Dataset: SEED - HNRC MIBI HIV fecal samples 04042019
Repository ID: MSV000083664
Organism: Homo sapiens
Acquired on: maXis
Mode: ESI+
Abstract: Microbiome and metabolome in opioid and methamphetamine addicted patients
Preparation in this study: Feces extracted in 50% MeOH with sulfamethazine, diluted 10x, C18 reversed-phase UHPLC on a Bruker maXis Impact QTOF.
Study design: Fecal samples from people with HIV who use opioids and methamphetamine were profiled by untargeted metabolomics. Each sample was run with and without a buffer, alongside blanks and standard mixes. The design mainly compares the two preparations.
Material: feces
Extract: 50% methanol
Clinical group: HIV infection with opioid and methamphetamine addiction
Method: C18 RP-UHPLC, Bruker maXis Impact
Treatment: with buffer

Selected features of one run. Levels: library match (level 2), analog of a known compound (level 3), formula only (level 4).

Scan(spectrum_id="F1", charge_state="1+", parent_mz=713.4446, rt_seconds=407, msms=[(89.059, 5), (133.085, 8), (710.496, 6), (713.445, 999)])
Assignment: C36H66NaO12+; most likely C36H66O12 as [M+Na]+. No structure assigned. This ion alone may not settle the call. Confidence 0.91.
Annotated peaks: 89.059 C4H9O2+; 133.085 C6H13O3+; 713.445 C36H66NaO12+ precursor

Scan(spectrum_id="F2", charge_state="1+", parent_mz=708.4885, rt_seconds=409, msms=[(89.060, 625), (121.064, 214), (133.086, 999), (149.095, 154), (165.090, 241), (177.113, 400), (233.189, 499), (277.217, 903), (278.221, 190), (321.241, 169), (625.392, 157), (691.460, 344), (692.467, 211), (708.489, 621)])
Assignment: Ion formula C36H70NO12+; adduct and structure open. Confidence 0.99.
Annotated peaks: 89.060 C4H9O2+; 121.064 C8H9O+; 133.086 C6H13O3+; 149.095 C10H13O+; 165.090 C10H13O2+; 177.113 C11H15NO+•; 233.189 C16H25O+; 321.241 C20H33O3+; 691.460 C36H67O12+ loss of NH3; 708.489 C36H70NO12+ precursor

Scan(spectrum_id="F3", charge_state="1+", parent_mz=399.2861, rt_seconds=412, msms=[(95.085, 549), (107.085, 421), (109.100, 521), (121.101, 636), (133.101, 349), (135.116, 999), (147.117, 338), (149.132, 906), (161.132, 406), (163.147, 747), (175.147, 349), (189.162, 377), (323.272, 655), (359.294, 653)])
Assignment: Level 2: Lithocholic acid | C24H40O3 | [M+Na]+ | CC(CCC(=O)O)C1CCC2C3CCC4CC(O)CCC4(C)C3CCC12C. (Lipids and lipid-like molecules > Steroids and steroid derivatives).
Annotated peaks: 95.085 C7H11+; 107.085 C8H11+; 109.100 C8H13+; 121.101 C9H13+; 133.101 C10H13+; 135.116 C10H15+; 147.117 C11H15+; 149.132 C11H17+; 161.132 C12H17+; 163.147 C12H19+; 175.147 C13H19+; 189.162 C14H21+; 323.272 C24H35+ loss of H5NaO3; 359.294 C24H39O2+ loss of HNaO

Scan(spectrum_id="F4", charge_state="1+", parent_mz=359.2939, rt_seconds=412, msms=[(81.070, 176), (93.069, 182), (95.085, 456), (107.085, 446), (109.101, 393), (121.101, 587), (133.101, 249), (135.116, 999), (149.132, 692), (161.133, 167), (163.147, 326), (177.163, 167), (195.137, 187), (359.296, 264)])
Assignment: Ion formula C24H39O2+; adduct and structure open. Class: Steroids and steroid derivatives. Confidence 1.00.
Annotated peaks: 81.070 C6H9+; 93.069 C7H9+; 95.085 C7H11+; 107.085 C8H11+; 109.101 C8H13+; 121.101 C9H13+; 133.101 C10H13+; 135.116 C10H15+; 149.132 C11H17+; 161.133 C12H17+; 163.147 C12H19+; 177.163 C13H21+; 195.137 C12H19O2+; 359.296 C24H39O2+ precursor

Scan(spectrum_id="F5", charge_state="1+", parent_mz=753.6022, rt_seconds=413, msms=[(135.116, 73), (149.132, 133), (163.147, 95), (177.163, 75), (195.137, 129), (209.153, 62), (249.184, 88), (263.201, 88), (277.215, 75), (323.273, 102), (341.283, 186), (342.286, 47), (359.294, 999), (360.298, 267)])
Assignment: Ion formula C48H81O6+; adduct and structure open. Class: Steroids and steroid derivatives. Confidence 1.00.
Annotated peaks: 135.116 C10H15+; 149.132 C11H17+; 163.147 C12H19+; 177.163 C13H21+; 195.137 C12H19O2+; 209.153 C13H21O2+; 249.184 C16H25O2+; 263.201 C17H27O2+; 277.215 C18H29O2+; 323.273 C24H35+; 341.283 C24H37O+; 359.294 C24H39O2+

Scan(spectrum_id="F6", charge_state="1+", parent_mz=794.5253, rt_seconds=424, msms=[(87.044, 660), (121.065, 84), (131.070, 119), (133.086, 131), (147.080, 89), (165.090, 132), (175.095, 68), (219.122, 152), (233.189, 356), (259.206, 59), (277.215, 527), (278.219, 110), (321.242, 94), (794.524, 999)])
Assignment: C40H76NO14+; most likely C40H72O14 as [M+NH4]+. No structure assigned. Confidence 0.95.
Possible structures for C40H72O14 [M+NH4]+ (probability): 0.28 CCCCCCCCc1ccc(OCCOCCOCCOCCOCCOCCOCCOCCOCCOCCOCCOCCOC(C)=O)cc1; 0.08 CC(=O)OCCOCCOCCOCCOCCOCCOCCOCCOCCOCCOCCOCCOc1ccc(C(C)(C)CC(C)(C)C)cc1 (in silico); 0.64 not listed
Annotated peaks: 87.044 C4H7O2+; 121.065 C8H9O+; 131.070 C6H11O3+; 133.086 C6H13O3+; 147.080 C10H11O+; 165.090 C10H13O2+; 175.095 C8H15O4+; 219.122 C10H19O5+; 233.189 C16H25O+; 277.215 C18H29O2+; 321.242 C20H33O3+; 794.524 C40H76NO14+ precursor

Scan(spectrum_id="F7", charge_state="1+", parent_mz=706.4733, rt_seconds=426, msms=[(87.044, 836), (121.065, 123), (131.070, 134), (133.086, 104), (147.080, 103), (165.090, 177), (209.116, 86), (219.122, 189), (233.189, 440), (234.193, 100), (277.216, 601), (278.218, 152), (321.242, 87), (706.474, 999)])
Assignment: C36H68NO12+; most likely C36H64O12 as [M+NH4]+. No structure assigned. Confidence 0.98.
Possible structures for C36H64O12 [M+NH4]+ (probability): 0.20 CCCCCCCCc1ccc(OCCOCCOCCOCCOCCOCCOCCOCCOCCOCCOC(C)=O)cc1; 0.13 CC(=O)OCCOCCOCCOCCOCCOCCOCCOCCOCCOCCOc1ccc(C(C)(C)CC(C)(C)C)cc1 (in silico); 0.67 not listed
Annotated peaks: 87.044 C4H7O2+; 121.065 C8H9O+; 131.070 C6H11O3+; 133.086 C6H13O3+; 147.080 C10H11O+; 165.090 C10H13O2+; 209.116 C12H17O3+; 219.122 C10H19O5+; 233.189 C16H25O+; 277.216 C18H29O2+; 321.242 C20H33O3+; 706.474 C36H68NO12+ precursor

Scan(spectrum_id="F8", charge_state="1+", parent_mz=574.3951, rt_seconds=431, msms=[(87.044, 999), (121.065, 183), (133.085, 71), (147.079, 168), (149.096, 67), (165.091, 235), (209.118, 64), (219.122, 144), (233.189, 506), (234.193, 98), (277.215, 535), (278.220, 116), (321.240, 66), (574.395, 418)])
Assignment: C30H56NO9+; most likely C30H52O9 as [M+NH4]+. No structure assigned. Confidence 0.98.
Possible structures for C30H52O9 [M+NH4]+ (probability): 0.18 CC(=O)OCCOCCOCCOCCOCCOCCOCCOc1ccc(C(C)(C)CC(C)(C)C)cc1 (in silico); 0.17 CCCCCCCCc1ccc(OCCOCCOCCOCCOCCOCCOCCOC(C)=O)cc1; 0.04 CCCCCCCCc1ccc(OCCOCCOCCOCCOCCOCCOCCOCC=O)cc1; 0.61 not listed
Annotated peaks: 87.044 C4H7O2+; 121.065 C8H9O+; 133.085 C6H13O3+; 147.079 C10H11O+; 149.096 C10H13O+; 165.091 C10H13O2+; 219.122 C10H19O5+; 233.189 C16H25O+; 277.215 C18H29O2+; 574.395 C30H56NO9+ precursor

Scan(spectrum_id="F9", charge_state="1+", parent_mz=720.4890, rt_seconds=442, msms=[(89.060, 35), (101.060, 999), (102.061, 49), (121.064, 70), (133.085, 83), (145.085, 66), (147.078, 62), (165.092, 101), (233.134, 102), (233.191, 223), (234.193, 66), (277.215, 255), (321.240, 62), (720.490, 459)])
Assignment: C37H70NO12+; most likely C37H66O12 as [M+NH4]+. No structure assigned. Confidence 0.99.
Possible structures for C37H66O12 [M+NH4]+ (probability): 0.16 CCCCCCCCc1ccc(OCCOCCOCCOCCOCCOCCOCCOCCOCCOCCOC(=O)CC)cc1 (in silico); 0.06 CCC(=O)OCCOCCOCCOCCOCCOCCOCCOCCOCCOCCOc1ccc(C(C)(C)CC(C)(C)C)cc1 (in silico); 0.05 CCCCCCCCc1ccc(OCCOCCOCCOCCOCCOCCOCCOCCOCCOCCC(=O)OCC)cc1; 0.73 not listed
Annotated peaks: 101.060 C5H9O2+; 121.064 C8H9O+; 133.085 C6H13O3+; 145.085 C7H13O3+; 277.215 C18H29O2+; 321.240 C20H33O3+; 720.490 C37H70NO12+ precursor

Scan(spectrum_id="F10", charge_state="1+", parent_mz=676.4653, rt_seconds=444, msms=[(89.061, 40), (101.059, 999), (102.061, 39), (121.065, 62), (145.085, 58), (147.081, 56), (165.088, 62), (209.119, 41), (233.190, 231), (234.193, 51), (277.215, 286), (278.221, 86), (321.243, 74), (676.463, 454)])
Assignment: C35H66NO11+; most likely C35H62O11 as [M+NH4]+. No structure assigned. Class: Benzene and substituted derivatives. Confidence 0.98.
Possible structures for C35H62O11 [M+NH4]+ (probability): 0.11 CCC(=O)OCCOCCOCCOCCOCCOCCOCCOCCOCCOc1ccc(C(C)(C)CC(C)(C)C)cc1 (in silico); 0.89 not listed
Annotated peaks: 101.059 C5H9O2+; 121.065 C8H9O+; 145.085 C7H13O3+; 277.215 C18H29O2+; 676.463 C35H66NO11+ precursor

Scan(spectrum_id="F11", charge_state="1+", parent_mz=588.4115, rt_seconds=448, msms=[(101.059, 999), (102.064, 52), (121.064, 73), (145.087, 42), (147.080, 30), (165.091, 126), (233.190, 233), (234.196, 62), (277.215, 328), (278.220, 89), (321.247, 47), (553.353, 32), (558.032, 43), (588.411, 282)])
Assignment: C31H58NO9+; most likely C31H54O9 as [M+NH4]+. No structure assigned. Confidence 0.98.
Possible structures for C31H54O9 [M+NH4]+ (probability): 0.18 CCCCCCCCc1ccc(OCCOCCOCCOCCOCCOCCOCCOC(=O)CC)cc1 (in silico); 0.05 CCCCCCCCc1ccc(OCCOCCOCCOCCOCCOCCOCCC(=O)OCC)cc1; 0.03 CCC(=O)OCCOCCOCCOCCOCCOCCOCCOc1ccc(C(C)(C)CC(C)(C)C)cc1 (in silico); 0.74 not listed
Annotated peaks: 101.059 C5H9O2+; 121.064 C8H9O+; 165.091 C10H13O2+; 233.190 C16H25O+; 277.215 C18H29O2+; 588.411 C31H58NO9+ precursor

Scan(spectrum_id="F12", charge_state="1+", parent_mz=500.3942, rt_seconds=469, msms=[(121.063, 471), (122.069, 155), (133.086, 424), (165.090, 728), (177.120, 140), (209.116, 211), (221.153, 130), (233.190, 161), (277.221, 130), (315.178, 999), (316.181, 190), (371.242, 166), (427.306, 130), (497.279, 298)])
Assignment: C28H54NO6+; most likely C28H50O6 as [M+NH4]+. No structure assigned. Class: Benzene and substituted derivatives. Confidence 0.96.
Possible structures for C28H50O6 [M+NH4]+ (probability): 0.19 CC(C)(C)CC(C)(C)c1ccc(OCCOCCOCCOCCOCCOC(C)(C)C)cc1 (in silico); 0.81 not listed
Annotated peaks: 121.063 C8H9O+; 165.090 C10H13O2+; 209.116 C12H17O3+; 221.153 C14H21O2+; 233.190 C16H25O+; 315.178 C16H27O6+; 371.242 C20H35O6+

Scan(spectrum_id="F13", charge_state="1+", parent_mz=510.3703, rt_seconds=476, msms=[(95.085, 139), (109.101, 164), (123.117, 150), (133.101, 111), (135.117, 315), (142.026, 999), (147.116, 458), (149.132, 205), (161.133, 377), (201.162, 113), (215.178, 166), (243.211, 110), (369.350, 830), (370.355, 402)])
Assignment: [M+H]+ of C29H52NO4P; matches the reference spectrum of CC(C)CCCC(C)C1CCC2C3CC=C4CC(OP(=O)(O)OCCN)CCC4(C)C3CCC12C.
Annotated peaks: 95.085 C7H11+; 109.101 C8H13+; 123.117 C9H15+; 133.101 C10H13+; 135.117 C10H15+; 142.026 C2H9NO4P+; 147.116 C11H15+; 149.132 C11H17+; 161.133 C12H17+; 201.162 C15H21+; 215.178 C16H23+; 369.350 C27H45+ (piece *C1CCC2(C)C(=CCC3C2CCC2(C)C(C(C)CCCC(C)C)CCC32)C1)

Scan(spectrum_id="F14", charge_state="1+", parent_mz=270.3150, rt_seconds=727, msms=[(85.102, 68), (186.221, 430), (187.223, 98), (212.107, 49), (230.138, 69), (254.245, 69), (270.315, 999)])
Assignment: Ion formula C18H40N+; adduct and structure open. Class: Organonitrogen compounds. Confidence 0.99.
Annotated peaks: 85.102 C6H13+; 186.221 C12H28N+ loss of C6H12; 270.315 C18H40N+ precursor
